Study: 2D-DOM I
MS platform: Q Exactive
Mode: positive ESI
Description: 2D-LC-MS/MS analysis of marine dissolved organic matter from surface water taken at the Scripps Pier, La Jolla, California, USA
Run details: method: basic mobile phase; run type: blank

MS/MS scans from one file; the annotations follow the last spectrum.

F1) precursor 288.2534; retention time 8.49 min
83.086=12 <C6H11+>
85.102=3 <C6H13+>
88.076=3 <C4H10NO+>
100.112=6 <C6H14N+>
101.097=1 <C6H13O+>
102.056=6 <C4H8NO2+>
102.092=1 <C5H12NO+>
106.086=2 <C4H12NO2+>
113.096=3 <C7H13O+>
116.071=21 <C5H10NO2+>
118.123=34 <C6H16NO+>
144.102=4 <C7H14NO2+>
183.175=2 <C12H23O+>
226.081=2
237.910=4
243.084=4
270.243=26 <C16H32NO2+>
288.253=100 <C16H34NO3+ (precursor)>
F2) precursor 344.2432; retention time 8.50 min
81.071=7 <C6H9+>
84.081=5 <C5H10N+>
95.016=4
95.086=3
101.024=5 <C4H5O3+>
102.092=100 <C5H12NO+>
119.034=2
123.117=17 <C9H15+>
128.107=5 <C7H14NO+>
184.169=3
230.211=4
326.259=3
344.243=57 <C18H34NO5+ (precursor)>
F3) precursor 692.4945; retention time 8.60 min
81.070=4
83.086=4
85.029=7 <C4H5O2+>
93.071=5 <C7H9+>
95.086=4 <C7H11+>
97.065=6 <C6H9O+>
107.086=5 <C8H11+>
111.117=2
129.055=3
135.117=32 <C10H15+>
153.128=100 <C10H17O+>
171.138=79 <C10H19O2+>
189.149=4
323.259=3
341.269=11 <C20H37O4+>
F4) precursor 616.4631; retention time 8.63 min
82.982=2
90.940=2
97.065=2
99.081=4
101.097=5 <C6H13O+>
115.076=14 <C6H11O2+>
117.091=100 <C6H13O2+>
175.133=45 <C9H19O3+>
233.175=20 <C12H25O4+>
251.185=3
258.261=2
291.216=4
458.928=2
467.272=2
575.830=3
F5) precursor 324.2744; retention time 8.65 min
82.966=4
97.102=5 <C7H13+>
100.076=6
101.097=8 <C6H13O+>
113.012=4
115.112=85 <C7H15O+>
117.091=29 <C6H13O2+>
140.050=3
151.004=5
157.123=6 <C9H17O2+>
164.089=4
173.154=100 <C10H21O2+>
175.132=7 <C9H19O3+>
278.814=15
301.830=5
307.248=58 <C16H35O5+>

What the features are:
F1 (288.2534): Ion C16H34NO3+, likely [M+H]+ of C16H33NO3; structure open.
F2 (344.2432): Composition C18H34NO5+; not identified further.
F3 (692.4945): Ion C36H70NO11+, likely [M+NH4]+ of C36H66O11; structure open.
Chance of each structure for C36H66O11 [M+NH4]+: CCCCCCCC(CC(=O)O)OC(=O)CC(CCCCCCC)OC(=O)CC(CCCCCCC)OC1OC(C)C(O)C(O)C1O (in silico) 15%; not listed 85%
F4 (616.4631): [M+NH4]+ of C30H62O11: PPG (10), CC(O)COC(C)COC(C)COC(C)COC(C)COC(C)COC(C)COC(C)COC(C)COC(C)CO, or an isomer much like it. Class: Organooxygen compounds.
Chance of each structure for C30H62O11 [M+NH4]+: PPG (10), CC(O)COC(C)COC(C)COC(C)COC(C)COC(C)COC(C)COC(C)COC(C)COC(C)CO 48%; CC(O)COC(C)COC(C)COC(C)COC(C)COCC(C)OCC(C)OCC(C)OCC(C)OCC(C)O 10%; not listed 42%
F5 (324.2744): Ion C16H38NO5+, likely [M+NH4]+ of C16H34O5; structure open. Class: Organooxygen compounds.
Chance of each structure for C16H34O5 [M+NH4]+: CCCCOCC(C)OCC(C)OCC(C)OCC(C)O 45%; 3-[3-[3-(3-butoxypropoxy)propoxy]propoxy]propan-1-ol, CCCCOCCCOCCCOCCCOCCCO 16%; 2-[2-[2-(2-butoxypropoxy)propoxy]propoxy]propan-1-ol, CCCCOC(C)COC(C)COC(C)COC(C)CO 4%; not listed 35%
